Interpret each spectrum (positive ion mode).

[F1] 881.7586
67.055,0.04 = C5H7+
69.071,0.05 = C5H9+
71.086,0.04 = C5H11+
81.071,0.06 = C6H9+
83.086,0.06 = C6H11+
85.102,0.02 = C6H13+
90.977,0.02
95.086,0.09 = C7H11+
96.965,0.02
97.102,0.05 = C7H13+
97.970,0.02
97.974,0.03
107.086,0.01 = C8H11+
109.102,0.06 = C8H13+
111.118,0.02 = C8H15+
121.102,0.04
123.117,0.04
135.117,0.04
149.133,0.01
158.965,0.02
216.924,0.01
226.952,0.02
239.238,0.01 = C16H31O+
247.243,0.02 = C18H31+
265.253,0.04 = C18H33O+
575.507,0.01 = C37H67O4+
576.510,0.02
577.520,0.23
579.533,0.02
580.540,0.02
597.486,0.01
599.502,0.25 = C37H68NaO4+
603.536,0.13
608.568,0.01
625.518,0.15 = C39H70NaO4+
881.758,1.00 = C55H102NaO6+ (precursor)
-> Ion C55H102NaO6+, likely [M+Na]+ of C55H102O6; structure open. Estimated probability 0.90. Eluted at 1936 s. Energy setting: 27.5.

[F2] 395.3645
69.071,0.01
81.071,0.02
83.086,0.01
89.060,0.04
95.086,0.02 = C7H11+
96.963,0.02
133.086,0.03
163.148,0.02
180.175,0.03 = C12H22N+
197.202,0.42 = C12H25N2+
198.186,0.02
377.353,0.60 = C24H45N2O+ loss of H2O
395.364,1.00 = C24H47N2O2+ (precursor)
-> Best ion formula, uncertain: C24H47N2O2+. Estimated probability 0.78. Eluted at 1936 s. Energy setting: 27.5.

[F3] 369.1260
96.922,0.03
96.965,0.02
164.921,0.03
327.079,1.00 = C18H16O4P+ loss of C3H6
369.126,0.04 = C21H22O4P+ (precursor)
-> Ion formula C21H22O4P+; adduct and structure open. Class: Organic phosphoric acids and derivatives. Estimated probability 0.94. Eluted at 1937 s. Energy setting: 27.5.

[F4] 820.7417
57.071,0.39 = C4H9+
65.898,0.17
67.055,0.36 = C5H7+
69.071,0.33 = C5H9+
71.086,0.34 = C5H11+
81.071,0.56 = C6H9+
83.086,0.46 = C6H11+
85.102,0.21 = C6H13+
90.977,0.12
93.071,0.09 = C7H9+
95.086,0.77 = C7H11+
96.964,0.07
97.102,0.42 = C7H13+
107.086,0.12 = C8H11+
109.102,0.55 = C8H13+
111.117,0.22 = C8H15+
121.102,0.41
123.117,0.24
135.117,0.34
137.133,0.14
149.133,0.13
158.964,0.09
211.206,0.08 = C14H27O+
216.923,0.22
218.920,0.24
226.952,0.33
237.222,0.14 = C16H29O+
239.238,0.07 = C16H31O+
265.253,0.20 = C18H33O+
521.458,1.00 = C33H61O4+
523.473,0.19
547.473,0.69 = C35H63O4+
549.490,0.66 = C35H65O4+
575.505,0.44 = C37H67O4+
577.521,0.22 = C37H69O4+
603.536,0.16 = C39H71O4+
-> [M+NH4]+ of TG 48:2, C51H94O6 (rule-based lipid annotation). Only the total of carbons and double bonds is known. Eluted at 1937 s. Energy setting: 27.5.

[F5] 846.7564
67.055,0.43 = C5H7+
69.071,0.43 = C5H9+
71.086,0.20 = C5H11+
81.071,0.76 = C6H9+
83.086,0.52 = C6H11+
85.102,0.15 = C6H13+
90.977,0.13
93.071,0.14 = C7H9+
95.086,0.79 = C7H11+
96.962,0.11
97.102,0.46 = C7H13+
107.086,0.15 = C8H11+
109.102,0.45 = C8H13+
111.117,0.24 = C8H15+
121.102,0.44
123.117,0.32
129.055,0.11 = C6H9O3+
135.117,0.44
137.133,0.16
149.133,0.20
151.149,0.10 = C11H19+
163.148,0.09 = C12H19+
183.102,0.08 = C10H15O3+
201.113,0.18 = C10H17O4+
219.211,0.10 = C16H27+
226.952,0.10
237.222,0.25 = C16H29O+
247.243,0.08 = C18H31+
263.237,0.13 = C18H31O+
265.253,0.17
547.474,1.00 = C35H63O4+
549.489,0.71 = C35H65O4+
573.490,0.37 = C37H65O4+
575.505,0.94 = C37H67O4+
601.521,0.24 = C39H69O4+
603.537,0.10 = C39H71O4+
-> Level 3: TG 50:3 | C53H96O6 | [M+NH4]+. Only the total of carbons and double bonds is known. Eluted at 1937 s. Energy setting: 27.5.

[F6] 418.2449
55.055,0.04
65.937,0.03
65.939,0.02
80.949,0.03
96.964,0.03
101.060,0.07 = C5H9O2+
111.045,0.14 = C6H7O2+
129.055,0.38 = C6H9O3+
147.066,0.28 = C6H11O4+
171.102,0.11 = C9H15O3+
183.102,0.28 = C10H15O3+
189.113,0.03
201.113,1.00 = C10H17O4+
231.160,0.04
255.160,0.07 = C14H23O4+
261.171,0.03
329.160,0.05 = C16H25O7+ loss of C4H11NO
401.218,0.10 = C20H33O8+ loss of NH3
-> Ion formula C20H36NO8+; adduct and structure open. Estimated probability 1.00. Eluted at 1939 s. Energy setting: 27.5.

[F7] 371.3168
55.055,0.03 = C4H7+
57.071,0.26 = C4H9+
59.050,0.02
71.086,0.35 = C5H11+
73.048,0.06
81.071,0.04
82.946,0.04
83.050,0.04
89.060,0.04
90.977,0.03
91.058,0.19
95.086,0.04
96.964,0.09
98.920,0.02
101.060,0.45 = C5H9O2+
107.967,0.04
109.102,0.04
111.045,0.35 = C6H7O2+
121.102,0.03
129.055,1.00 = C6H9O3+
133.105,0.07
147.066,0.84 = C6H11O4+
171.102,0.27
177.014,0.02
189.113,0.08
207.124,0.03
231.160,0.11
268.264,0.43
285.011,0.11
329.084,0.10
345.068,0.05
355.071,0.02
-> C22H42O4, [M+H]+: Di(2-ethylhexyl) adipate or an isomer (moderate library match). CCCCC(CC)COC(=O)CCCCC(=O)OCC(CC)CCCC. Eluted at 1939 s. Energy setting: 27.5.

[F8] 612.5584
57.071,0.25 = C4H9+
67.055,0.12 = C5H7+
69.071,0.13 = C5H9+
71.086,0.23 = C5H11+
81.071,0.24 = C6H9+
83.086,0.29 = C6H11+
85.102,0.19 = C6H13+
91.058,0.09
95.086,0.31 = C7H11+
96.965,0.05
97.102,0.17 = C7H13+
107.086,0.04
109.102,0.23 = C8H13+
111.117,0.08 = C8H15+
121.102,0.14
123.117,0.11
135.117,0.08
137.133,0.06
149.133,0.07
151.149,0.06 = C11H19+
158.965,0.06
226.953,0.05
239.096,0.05
239.237,0.05 = C16H31O+
241.095,0.04
257.249,0.04 = C16H33O2+
265.253,0.10 = C18H33O+
285.011,0.05
299.063,0.08
313.274,1.00
317.305,0.04
339.290,0.81 = C21H39O3+
355.071,0.10
356.072,0.04
357.069,0.12
577.521,0.82 = C37H69O4+ loss of H2O + NH3
-> Fragments are those of a diacylglycerol. Mass fits DG 16:0_18:1, C37H70O5, as [M+NH4]+. Double-bond positions are not determined. Eluted at 1939 s. Energy setting: 27.5.

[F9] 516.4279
57.071,0.55 = C4H9+
67.055,0.06 = C5H7+
69.071,0.02
71.086,0.14 = C5H11+
81.071,0.10 = C6H9+
85.102,0.09 = C6H13+
90.977,0.25
95.086,0.16 = C7H11+
96.963,0.02
96.965,0.02
107.967,0.19
109.102,0.12 = C8H13+
123.081,0.03
127.112,0.57 = C8H15O+
137.133,0.03
145.123,0.21 = C8H17O2+
155.143,0.16 = C10H19O+
158.964,0.30
173.154,0.08 = C10H21O2+
175.955,0.02
187.170,0.03
205.180,0.06 = C11H25O3+
226.952,0.20
233.212,0.04
243.942,0.10
313.274,0.06
327.254,0.56
355.285,1.00 = C21H39O4+
-> Ion C29H58NO6+, likely [M+NH4]+ of C29H54O6; structure open. Class: Glycerolipids. Estimated probability 0.98. Eluted at 1939 s. Energy setting: 27.5.

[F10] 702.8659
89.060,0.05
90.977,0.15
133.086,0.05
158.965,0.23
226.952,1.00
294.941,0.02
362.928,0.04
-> No confident match or formula. Eluted at 1940 s. Energy setting: 27.5.

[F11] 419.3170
55.055,0.02
57.071,0.49 = C4H9+
59.050,0.03
71.086,1.00 = C5H11+
80.949,0.05
82.946,0.05
85.102,0.59 = C6H13+
90.977,0.03
96.962,0.07
96.966,0.05
101.060,0.05 = C5H9O2+
107.050,0.67 = C7H7O+
107.967,0.03
111.045,0.05 = C6H7O2+
121.065,0.04
129.055,0.19 = C6H9O3+
130.059,0.07
133.086,0.02
147.066,0.16 = C6H11O4+
148.069,0.05
149.024,0.43 = C8H5O3+
149.060,0.05 = C9H9O2+
165.091,0.02
167.034,0.07 = C8H7O4+
171.102,0.05 = C9H15O3+
183.102,0.06 = C10H15O3+
184.105,0.09
189.113,0.03
191.071,0.09 = C11H11O3+
201.113,0.38 = C10H17O4+
202.116,0.35
209.082,0.15 = C11H13O4+
229.268,0.03
256.163,0.04
330.166,0.02
402.222,0.03
-> Ion C26H43O4+, likely [M+H]+ of C26H42O4; structure open. Estimated probability 0.96. Eluted at 1940 s. Energy setting: 27.5.
Ranked candidates for C26H42O4 [M+H]+: Diisononyl phthalate, CC(C)CCCCCCOC(=O)c1ccccc1C(=O)OCCCCCCC(C)C, p=21%; Bis(3,5,5-trimethylhexyl) phthalate, CC(CCOC(=O)c1ccccc1C(=O)OCCC(C)CC(C)(C)C)CC(C)(C)C, p=7%; Dinonyl phthalate, CCCCCCCCCOC(=O)c1ccccc1C(=O)OCCCCCCCCC, p=5%; bis(4,6-dimethylheptyl) benzene-1,2-dicarboxylate, CC(C)CC(C)CCCOC(=O)c1ccccc1C(=O)OCCCC(C)CC(C)C, p=3%; not listed, p=64%

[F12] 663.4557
55.030,0.04
57.071,0.04
96.963,0.02
226.952,0.03
383.142,0.06 = C22H24O4P+
439.204,0.29 = C26H32O4P+
495.267,1.00 = C30H40O4P+
499.261,0.03
551.330,0.31 = C34H48O4P+
555.325,0.13
607.393,0.06 = C38H56O4P+ loss of C4H8
611.388,0.06
-> Neutral formula C42H63O4P ([M+H]+); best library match Tris(2,4-di-tert-butylphenyl)phosphate, SMILES CC(C)(C)c1ccc(OP(=O)(Oc2ccc(C(C)(C)C)cc2C(C)(C)C)Oc2ccc(C(C)(C)C)cc2C(C)(C)C)c(C(C)(C)C)c1. Isomers are not excluded. Eluted at 1940 s. Energy setting: 27.5.

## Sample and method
Organism or sample type: Homo sapiens
Mass spectrometer: Thermo Q Exactive Orbitrap
Material: adipose tissue
Clinical group: healthy
Extract: hexane phase (neutral lipids)
Run details: chromatography: Reversed phase; Thermo Accucore C18 (150 x 2.1mm,2.6um); sample source: Gluteal WAT; extraction phase: HEX
Title: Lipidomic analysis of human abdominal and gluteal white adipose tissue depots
